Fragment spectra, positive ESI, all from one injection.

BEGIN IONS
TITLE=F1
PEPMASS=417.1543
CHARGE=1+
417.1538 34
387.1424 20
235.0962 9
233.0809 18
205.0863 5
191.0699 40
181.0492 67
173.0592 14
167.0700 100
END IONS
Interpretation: Composition C22H25O8+; not identified further. Likely class: Furanoid lignans. RT = 302 s.
Peaks: 167.0700: C9H11O3+; 173.0592: C11H9O2+; 181.0492: C9H9O4+; 191.0699: C11H11O3+; 205.0863: C12H13O3+; 233.0809: C13H13O4+; 235.0962: C13H15O4+; 387.1424: C21H23O7+ (CH2O lost); 417.1538: C22H25O8+ precursor

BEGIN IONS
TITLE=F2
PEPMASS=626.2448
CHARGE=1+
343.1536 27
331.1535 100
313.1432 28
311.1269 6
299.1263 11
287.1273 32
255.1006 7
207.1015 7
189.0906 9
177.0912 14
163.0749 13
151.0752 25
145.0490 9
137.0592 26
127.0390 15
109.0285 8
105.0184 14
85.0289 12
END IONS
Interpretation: Ion C29H40NO14+, likely [M+NH4]+ of C29H36O14; structure open. RT = 302 s.
Ranked candidates for C29H36O14 [M+NH4]+: COc1cc(C2Oc3c(OC)cc(CCCO)cc3C2COC2OC(COC(=O)CC(=O)O)C(O)C(O)C2O)ccc1O (in silico): 0.21; something else: 0.79
Peaks: 85.0289: C4H5O2+; 105.0184: C3H5O4+; 109.0285: C6H5O2+; 127.0390: C6H7O3+; 137.0592: C8H9O2+; 145.0490: C6H9O4+; 151.0752: C9H11O2+; 163.0749: C10H11O2+; 177.0912: C11H13O2+; 189.0906: C12H13O2+; 207.1015: C12H15O3+; 255.1006: C16H15O3+; 287.1273: C17H19O4+; 311.1269: C19H19O4+; 313.1432: C19H21O4+; 331.1535: C19H23O5+; 343.1536: C20H23O5+

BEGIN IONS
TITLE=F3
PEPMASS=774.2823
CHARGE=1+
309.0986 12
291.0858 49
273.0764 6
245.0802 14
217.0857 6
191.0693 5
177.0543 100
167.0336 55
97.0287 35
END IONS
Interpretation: Ion C34H48NO19+, likely [M+NH4]+ of C34H44O19; structure open. RT = 302 s.
Peaks: 97.0287: C5H5O2+; 167.0336: C8H7O4+; 177.0543: C10H9O3+; 191.0693: C11H11O3+; 217.0857: C13H13O3+; 245.0802: C14H13O4+; 273.0764: C15H13O5+; 291.0858: C15H15O6+; 309.0986: C18H15NO4+•

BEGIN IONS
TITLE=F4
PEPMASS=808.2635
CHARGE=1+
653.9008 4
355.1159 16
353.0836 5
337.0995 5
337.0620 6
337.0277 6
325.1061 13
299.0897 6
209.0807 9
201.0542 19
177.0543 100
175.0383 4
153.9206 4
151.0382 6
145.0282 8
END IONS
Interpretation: Unassigned. RT = 302 s

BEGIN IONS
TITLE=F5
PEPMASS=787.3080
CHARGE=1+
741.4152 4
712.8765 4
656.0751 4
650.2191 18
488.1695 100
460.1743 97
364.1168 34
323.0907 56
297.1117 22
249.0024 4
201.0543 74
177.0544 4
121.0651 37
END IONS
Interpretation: Ion C42H47N2O13+, likely [M+H]+ of C42H46N2O13; structure open. Likely class: Lignan glycosides. RT = 303 s.
Peaks: 121.0651: C8H9O+; 177.0544: C10H9O3+; 201.0543: C12H9O3+; 297.1117: C18H17O4+; 323.0907: C19H15O5+; 364.1168: C21H18NO5+; 460.1743: C27H26NO6+; 488.1695: C28H26NO7+

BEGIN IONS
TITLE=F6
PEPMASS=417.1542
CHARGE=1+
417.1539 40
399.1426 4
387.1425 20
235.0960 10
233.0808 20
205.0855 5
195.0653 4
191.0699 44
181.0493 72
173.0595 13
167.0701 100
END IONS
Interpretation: Composition C22H25O8+; not identified further. Likely class: Furanoid lignans. RT = 303 s.
Peaks: 167.0701: C9H11O3+; 173.0595: C11H9O2+; 181.0493: C9H9O4+; 191.0699: C11H11O3+; 195.0653: C10H11O4+; 205.0855: C12H13O3+; 233.0808: C13H13O4+; 235.0960: C13H15O4+; 387.1425: C21H23O7+ (CH2O lost); 399.1426: C22H23O7+ (H2O lost); 417.1539: C22H25O8+ precursor

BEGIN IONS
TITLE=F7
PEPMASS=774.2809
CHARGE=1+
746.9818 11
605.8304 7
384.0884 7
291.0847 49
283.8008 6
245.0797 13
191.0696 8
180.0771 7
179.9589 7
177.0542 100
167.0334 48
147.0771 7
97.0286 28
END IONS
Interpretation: Ion C34H48NO19+, likely [M+NH4]+ of C34H44O19; structure open. RT = 304 s.
Peaks: 97.0286: C5H5O2+; 167.0334: C8H7O4+; 177.0542: C10H9O3+; 191.0696: C11H11O3+; 245.0797: C14H13O4+

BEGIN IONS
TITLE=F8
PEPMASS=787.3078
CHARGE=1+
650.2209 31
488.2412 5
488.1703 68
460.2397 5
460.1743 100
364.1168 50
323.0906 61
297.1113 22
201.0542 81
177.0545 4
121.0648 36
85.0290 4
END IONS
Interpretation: Ion C42H47N2O13+, likely [M+H]+ of C42H46N2O13; structure open. Likely class: Lignan glycosides. RT = 304 s.
Peaks: 85.0290: C4H5O2+; 121.0648: C8H9O+; 177.0545: C10H9O3+; 201.0542: C12H9O3+; 297.1113: C18H17O4+; 323.0906: C19H15O5+; 364.1168: C21H18NO5+; 460.1743: C27H26NO6+; 488.1703: C28H26NO7+; 488.2412: C30H34NO5+; 650.2209: C34H36NO12+

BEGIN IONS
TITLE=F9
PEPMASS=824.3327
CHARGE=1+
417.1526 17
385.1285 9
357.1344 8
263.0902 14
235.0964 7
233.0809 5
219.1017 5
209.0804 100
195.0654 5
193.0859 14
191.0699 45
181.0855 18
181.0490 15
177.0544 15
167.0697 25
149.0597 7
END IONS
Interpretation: Ion C39H54NO18+, likely [M+NH4]+ of C39H50O18; structure open. Likely class: Lignan glycosides. RT = 305 s.
Ranked candidates for C39H50O18 [M+NH4]+: COc1cc(C2OCC3C(c4cc(OC)c(OC(CO)C(O)c5cc(OC)c(OC6OC(CO)C(O)C(O)C6O)c(OC)c5)c(OC)c4)OCC23)cc(OC)c1O: 0.09; COc1cc(C(O)C(CO)Oc2c(OC)cc(C3OCC4C(c5cc(OC)c(OC6OC(CO)C(O)C(O)C6O)c(OC)c5)OCC34)cc2OC)cc(OC)c1O: 0.07; something else: 0.84
Peaks: 149.0597: C9H9O2+; 167.0697: C9H11O3+; 177.0544: C10H9O3+; 181.0490: C9H9O4+; 181.0855: C10H13O3+; 191.0699: C11H11O3+; 193.0859: C11H13O3+; 195.0654: C10H11O4+; 209.0804: C11H13O4+; 219.1017: C13H15O3+; 233.0809: C13H13O4+; 235.0964: C13H15O4+; 263.0902: C14H15O5+; 385.1285: C21H21O7+; 417.1526: C22H25O8+

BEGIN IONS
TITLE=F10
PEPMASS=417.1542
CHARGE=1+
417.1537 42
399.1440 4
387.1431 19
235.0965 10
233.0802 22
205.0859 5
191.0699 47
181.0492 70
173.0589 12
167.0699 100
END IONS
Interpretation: Composition C22H25O8+; not identified further. Likely class: Furanoid lignans. RT = 305 s.
Peaks: 167.0699: C9H11O3+; 173.0589: C11H9O2+; 181.0492: C9H9O4+; 191.0699: C11H11O3+; 205.0859: C12H13O3+; 233.0802: C13H13O4+; 235.0965: C13H15O4+; 387.1431: C21H23O7+ (CH2O lost); 399.1440: C22H23O7+ (H2O lost); 417.1537: C22H25O8+ precursor

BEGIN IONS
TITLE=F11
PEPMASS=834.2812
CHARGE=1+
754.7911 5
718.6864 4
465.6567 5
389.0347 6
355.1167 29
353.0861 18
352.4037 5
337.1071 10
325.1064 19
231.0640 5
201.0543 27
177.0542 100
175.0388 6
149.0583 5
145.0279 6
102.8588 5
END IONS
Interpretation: Ion C39H48NO19+, likely [M+NH4]+ of C39H44O19; structure open. Likely class: Lignan glycosides. RT = 306 s.
Peaks: 145.0279: C9H5O2+; 175.0388: C10H7O3+; 177.0542: C10H9O3+; 201.0543: C12H9O3+; 231.0640: C13H11O4+; 325.1064: C19H17O5+; 337.1071: C20H17O5+; 353.0861: C16H17O9+; 355.1167: C20H19O6+; 389.0347: C14H13O13+

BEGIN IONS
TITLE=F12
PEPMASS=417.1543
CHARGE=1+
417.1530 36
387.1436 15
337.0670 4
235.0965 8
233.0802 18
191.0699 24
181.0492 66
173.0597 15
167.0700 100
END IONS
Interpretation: Composition C22H25O8+; not identified further. Likely class: Furanoid lignans. RT = 306 s.
Peaks: 167.0700: C9H11O3+; 173.0597: C11H9O2+; 181.0492: C9H9O4+; 191.0699: C11H11O3+; 233.0802: C13H13O4+; 235.0965: C13H15O4+; 387.1436: C21H23O7+ (CH2O lost); 417.1530: C22H25O8+ precursor

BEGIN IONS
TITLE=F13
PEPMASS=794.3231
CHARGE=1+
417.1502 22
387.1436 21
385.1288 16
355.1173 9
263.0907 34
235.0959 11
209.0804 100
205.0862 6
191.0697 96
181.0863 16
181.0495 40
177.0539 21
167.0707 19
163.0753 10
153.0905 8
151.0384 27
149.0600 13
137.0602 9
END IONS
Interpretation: Composition C38H52NO17+; not identified further. Likely class: Lignan glycosides. RT = 307 s.
Peaks: 137.0602: C8H9O2+; 149.0600: C9H9O2+; 151.0384: C8H7O3+; 153.0905: C9H13O2+; 163.0753: C10H11O2+; 167.0707: C9H11O3+; 177.0539: C10H9O3+; 181.0495: C9H9O4+; 181.0863: C10H13O3+; 191.0697: C11H11O3+; 205.0862: C12H13O3+; 209.0804: C11H13O4+; 235.0959: C13H15O4+; 263.0907: C14H15O5+; 355.1173: C20H19O6+; 385.1288: C21H21O7+; 387.1436: C21H23O7+; 417.1502: C32H19N+•

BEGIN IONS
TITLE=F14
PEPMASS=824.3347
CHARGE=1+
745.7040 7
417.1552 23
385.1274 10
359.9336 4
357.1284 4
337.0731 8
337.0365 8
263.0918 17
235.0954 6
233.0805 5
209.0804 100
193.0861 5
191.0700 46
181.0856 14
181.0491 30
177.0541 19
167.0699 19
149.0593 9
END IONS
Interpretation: Ion C39H54NO18+, likely [M+NH4]+ of C39H50O18; structure open. Likely class: Lignan glycosides. RT = 307 s.
Ranked candidates for C39H50O18 [M+NH4]+: COc1cc(C2OCC3C(c4cc(OC)c(OC(CO)C(O)c5cc(OC)c(OC6OC(CO)C(O)C(O)C6O)c(OC)c5)c(OC)c4)OCC23)cc(OC)c1O: 0.09; COc1cc(C(O)C(CO)Oc2c(OC)cc(C3OCC4C(c5cc(OC)c(OC6OC(CO)C(O)C(O)C6O)c(OC)c5)OCC34)cc2OC)cc(OC)c1O: 0.07; something else: 0.84
Peaks: 149.0593: C9H9O2+; 167.0699: C9H11O3+; 177.0541: C10H9O3+; 181.0491: C9H9O4+; 181.0856: C10H13O3+; 191.0700: C11H11O3+; 193.0861: C11H13O3+; 209.0804: C11H13O4+; 233.0805: C13H13O4+; 235.0954: C13H15O4+; 263.0918: C14H15O5+; 357.1284: C27H17O+; 385.1274: C21H21O7+; 417.1552: C22H25O8+

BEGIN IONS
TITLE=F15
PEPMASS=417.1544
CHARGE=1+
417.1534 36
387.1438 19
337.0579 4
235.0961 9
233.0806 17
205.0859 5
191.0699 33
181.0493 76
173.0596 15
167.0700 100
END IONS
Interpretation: Composition C22H25O8+; not identified further. Likely class: Furanoid lignans. RT = 307 s.
Peaks: 167.0700: C9H11O3+; 173.0596: C11H9O2+; 181.0493: C9H9O4+; 191.0699: C11H11O3+; 205.0859: C12H13O3+; 233.0806: C13H13O4+; 235.0961: C13H15O4+; 387.1438: C21H23O7+ (CH2O lost); 417.1534: C22H25O8+ precursor

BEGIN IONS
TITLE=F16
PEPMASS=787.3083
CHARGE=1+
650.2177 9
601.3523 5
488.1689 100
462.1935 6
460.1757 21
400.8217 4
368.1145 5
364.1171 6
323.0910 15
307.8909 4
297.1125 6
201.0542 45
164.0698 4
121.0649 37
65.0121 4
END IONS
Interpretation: Ion C42H47N2O13+, likely [M+H]+ of C42H46N2O13; structure open. Likely class: Lignan glycosides. RT = 308 s.
Peaks: 121.0649: C8H9O+; 164.0698: C9H10NO2+; 201.0542: C12H9O3+; 297.1125: C18H17O4+; 323.0910: C19H15O5+; 364.1171: C21H18NO5+; 460.1757: C27H26NO6+; 488.1689: C28H26NO7+

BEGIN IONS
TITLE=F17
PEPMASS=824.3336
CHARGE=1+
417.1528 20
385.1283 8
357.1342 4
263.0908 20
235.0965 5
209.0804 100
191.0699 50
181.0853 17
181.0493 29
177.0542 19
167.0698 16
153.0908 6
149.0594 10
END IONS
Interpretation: Ion C39H54NO18+, likely [M+NH4]+ of C39H50O18; structure open. Likely class: Lignan glycosides. RT = 308 s.
Ranked candidates for C39H50O18 [M+NH4]+: COc1cc(C2OCC3C(c4cc(OC)c(OC(CO)C(O)c5cc(OC)c(OC6OC(CO)C(O)C(O)C6O)c(OC)c5)c(OC)c4)OCC23)cc(OC)c1O: 0.09; COc1cc(C(O)C(CO)Oc2c(OC)cc(C3OCC4C(c5cc(OC)c(OC6OC(CO)C(O)C(O)C6O)c(OC)c5)OCC34)cc2OC)cc(OC)c1O: 0.07; something else: 0.84
Peaks: 149.0594: C9H9O2+; 153.0908: C9H13O2+; 167.0698: C9H11O3+; 177.0542: C10H9O3+; 181.0493: C9H9O4+; 181.0853: C10H13O3+; 191.0699: C11H11O3+; 209.0804: C11H13O4+; 235.0965: C13H15O4+; 263.0908: C14H15O5+; 357.1342: C20H21O6+; 385.1283: C21H21O7+; 417.1528: C22H25O8+

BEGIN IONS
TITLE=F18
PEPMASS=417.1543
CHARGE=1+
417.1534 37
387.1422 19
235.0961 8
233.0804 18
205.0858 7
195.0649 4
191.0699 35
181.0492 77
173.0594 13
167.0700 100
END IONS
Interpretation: Composition C22H25O8+; not identified further. Likely class: Furanoid lignans. RT = 308 s.
Peaks: 167.0700: C9H11O3+; 173.0594: C11H9O2+; 181.0492: C9H9O4+; 191.0699: C11H11O3+; 195.0649: C10H11O4+; 205.0858: C12H13O3+; 233.0804: C13H13O4+; 235.0961: C13H15O4+; 387.1422: C21H23O7+ (CH2O lost); 417.1534: C22H25O8+ precursor

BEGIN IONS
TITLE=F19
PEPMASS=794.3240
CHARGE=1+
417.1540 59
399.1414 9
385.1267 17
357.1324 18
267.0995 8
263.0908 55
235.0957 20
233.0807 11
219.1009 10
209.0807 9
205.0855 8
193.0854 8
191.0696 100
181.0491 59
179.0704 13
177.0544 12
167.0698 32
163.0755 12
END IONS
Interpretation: Ion C38H52NO17+, likely [M+NH4]+ of C38H48O17; structure open. Likely class: Lignan glycosides. RT = 308 s.
Peaks: 163.0755: C10H11O2+; 167.0698: C9H11O3+; 177.0544: C10H9O3+; 179.0704: C10H11O3+; 181.0491: C9H9O4+; 191.0696: C11H11O3+; 193.0854: C11H13O3+; 205.0855: C12H13O3+; 209.0807: C11H13O4+; 219.1009: C13H15O3+; 233.0807: C13H13O4+; 235.0957: C13H15O4+; 263.0908: C14H15O5+; 357.1324: C20H21O6+; 385.1267: C21H21O7+; 417.1540: C22H25O8+

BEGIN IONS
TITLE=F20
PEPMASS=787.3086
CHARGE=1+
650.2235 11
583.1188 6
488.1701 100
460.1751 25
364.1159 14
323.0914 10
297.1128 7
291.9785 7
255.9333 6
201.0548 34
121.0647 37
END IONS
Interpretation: Ion C42H47N2O13+, likely [M+H]+ of C42H46N2O13; structure open. Likely class: Lignan glycosides. RT = 308 s.
Peaks: 121.0647: C8H9O+; 201.0548: C12H9O3+; 297.1128: C18H17O4+; 323.0914: C19H15O5+; 364.1159: C18H20O8+•; 460.1751: C27H26NO6+; 488.1701: C28H26NO7+; 583.1188: C27H23N2O13+; 650.2235: C34H36NO12+

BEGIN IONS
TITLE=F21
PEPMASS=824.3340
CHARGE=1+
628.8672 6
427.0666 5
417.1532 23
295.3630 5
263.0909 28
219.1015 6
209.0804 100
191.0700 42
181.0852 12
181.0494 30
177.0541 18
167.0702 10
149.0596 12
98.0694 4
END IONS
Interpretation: Ion C39H54NO18+, likely [M+NH4]+ of C39H50O18; structure open. Likely class: Lignan glycosides. RT = 309 s.
Ranked candidates for C39H50O18 [M+NH4]+: COc1cc(C2OCC3C(c4cc(OC)c(OC(CO)C(O)c5cc(OC)c(OC6OC(CO)C(O)C(O)C6O)c(OC)c5)c(OC)c4)OCC23)cc(OC)c1O: 0.09; COc1cc(C(O)C(CO)Oc2c(OC)cc(C3OCC4C(c5cc(OC)c(OC6OC(CO)C(O)C(O)C6O)c(OC)c5)OCC34)cc2OC)cc(OC)c1O: 0.07; something else: 0.84
Peaks: 149.0596: C9H9O2+; 167.0702: C9H11O3+; 177.0541: C10H9O3+; 181.0494: C9H9O4+; 181.0852: C10H13O3+; 191.0700: C11H11O3+; 209.0804: C11H13O4+; 219.1015: C13H15O3+; 263.0909: C14H15O5+; 417.1532: C22H25O8+; 427.0666: C21H15O10+

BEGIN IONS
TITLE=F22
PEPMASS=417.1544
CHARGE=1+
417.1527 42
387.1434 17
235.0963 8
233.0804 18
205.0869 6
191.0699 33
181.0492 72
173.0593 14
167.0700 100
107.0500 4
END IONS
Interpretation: Composition C22H25O8+; not identified further. Likely class: Furanoid lignans. RT = 309 s.
Peaks: 107.0500: C7H7O+; 167.0700: C9H11O3+; 173.0593: C11H9O2+; 181.0492: C9H9O4+; 191.0699: C11H11O3+; 233.0804: C13H13O4+; 235.0963: C13H15O4+; 387.1434: C21H23O7+ (CH2O lost); 417.1527: C22H25O8+ precursor

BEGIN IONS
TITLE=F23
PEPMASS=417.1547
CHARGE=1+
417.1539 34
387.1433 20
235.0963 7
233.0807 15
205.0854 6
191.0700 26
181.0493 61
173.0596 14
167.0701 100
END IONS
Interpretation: Composition C22H25O8+; not identified further. Likely class: Furanoid lignans. RT = 310 s.
Peaks: 167.0701: C9H11O3+; 173.0596: C11H9O2+; 181.0493: C9H9O4+; 191.0700: C11H11O3+; 205.0854: C12H13O3+; 233.0807: C13H13O4+; 235.0963: C13H15O4+; 387.1433: C21H23O7+ (CH2O lost); 417.1539: C22H25O8+ precursor

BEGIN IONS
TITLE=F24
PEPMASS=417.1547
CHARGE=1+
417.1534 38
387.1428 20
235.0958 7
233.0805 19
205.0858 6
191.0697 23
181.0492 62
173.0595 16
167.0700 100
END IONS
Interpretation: Composition C22H25O8+; not identified further. Likely class: Furanoid lignans. RT = 311 s.
Peaks: 167.0700: C9H11O3+; 173.0595: C11H9O2+; 181.0492: C9H9O4+; 191.0697: C11H11O3+; 205.0858: C12H13O3+; 233.0805: C13H13O4+; 235.0958: C13H15O4+; 387.1428: C21H23O7+ (CH2O lost); 417.1534: C22H25O8+ precursor

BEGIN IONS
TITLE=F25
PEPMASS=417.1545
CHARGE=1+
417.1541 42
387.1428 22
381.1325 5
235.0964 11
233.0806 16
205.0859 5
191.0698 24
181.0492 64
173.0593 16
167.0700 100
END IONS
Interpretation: Composition C22H25O8+; not identified further. Likely class: Furanoid lignans. RT = 312 s.
Peaks: 167.0700: C9H11O3+; 173.0593: C11H9O2+; 181.0492: C9H9O4+; 191.0698: C11H11O3+; 205.0859: C12H13O3+; 233.0806: C13H13O4+; 235.0964: C13H15O4+; 381.1325: C22H21O6+ (2 H2O lost); 387.1428: C21H23O7+ (CH2O lost); 417.1541: C22H25O8+ precursor

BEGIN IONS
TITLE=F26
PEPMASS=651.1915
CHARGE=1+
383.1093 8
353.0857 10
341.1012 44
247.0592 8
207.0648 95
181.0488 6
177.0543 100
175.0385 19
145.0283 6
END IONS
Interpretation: Ion C30H35O16+, likely [M+H]+ of C30H34O16; structure open. RT = 313 s.
Peaks: 145.0283: C9H5O2+; 175.0385: C10H7O3+; 177.0543: C10H9O3+; 181.0488: C9H9O4+; 207.0648: C11H11O4+; 247.0592: C13H11O5+; 341.1012: C19H17O6+; 353.0857: C16H17O9+

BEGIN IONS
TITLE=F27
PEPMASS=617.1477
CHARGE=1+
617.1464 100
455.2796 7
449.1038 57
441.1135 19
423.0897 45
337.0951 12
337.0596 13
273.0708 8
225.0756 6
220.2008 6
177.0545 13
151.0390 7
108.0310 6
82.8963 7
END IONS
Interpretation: Ion C27H30NaO15+, likely [M+Na]+ of C27H30O15; structure open. RT = 314 s.
Peaks: 151.0390: C8H7O3+; 177.0545: C10H9O3+; 225.0756: C11H13O5+; 423.0897: C17H20NaO11+; 449.1038: C19H22NaO11+; 617.1464: C27H30NaO15+ precursor

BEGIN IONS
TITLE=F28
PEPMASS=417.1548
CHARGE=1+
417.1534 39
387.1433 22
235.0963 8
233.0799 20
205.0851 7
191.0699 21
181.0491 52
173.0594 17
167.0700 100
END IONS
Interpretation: Composition C22H25O8+; not identified further. Likely class: Furanoid lignans. RT = 314 s.
Peaks: 167.0700: C9H11O3+; 173.0594: C11H9O2+; 181.0491: C9H9O4+; 191.0699: C11H11O3+; 205.0851: C12H13O3+; 233.0799: C13H13O4+; 235.0963: C13H15O4+; 387.1433: C21H23O7+ (CH2O lost); 417.1534: C22H25O8+ precursor

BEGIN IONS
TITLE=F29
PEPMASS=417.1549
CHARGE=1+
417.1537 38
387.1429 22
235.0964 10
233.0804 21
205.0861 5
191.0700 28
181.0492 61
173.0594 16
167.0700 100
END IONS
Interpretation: Composition C22H25O8+; not identified further. Likely class: Furanoid lignans. RT = 315 s.
Peaks: 167.0700: C9H11O3+; 173.0594: C11H9O2+; 181.0492: C9H9O4+; 191.0700: C11H11O3+; 205.0861: C12H13O3+; 233.0804: C13H13O4+; 235.0964: C13H15O4+; 387.1429: C21H23O7+ (CH2O lost); 417.1537: C22H25O8+ precursor

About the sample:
Source: Atriplex canescens
Instrument: Orbitrap Fusion
Study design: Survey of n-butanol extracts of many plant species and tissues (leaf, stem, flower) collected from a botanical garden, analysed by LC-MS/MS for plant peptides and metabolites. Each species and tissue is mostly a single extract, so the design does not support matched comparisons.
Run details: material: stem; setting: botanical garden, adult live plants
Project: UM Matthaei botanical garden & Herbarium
Tags: Plant peptides
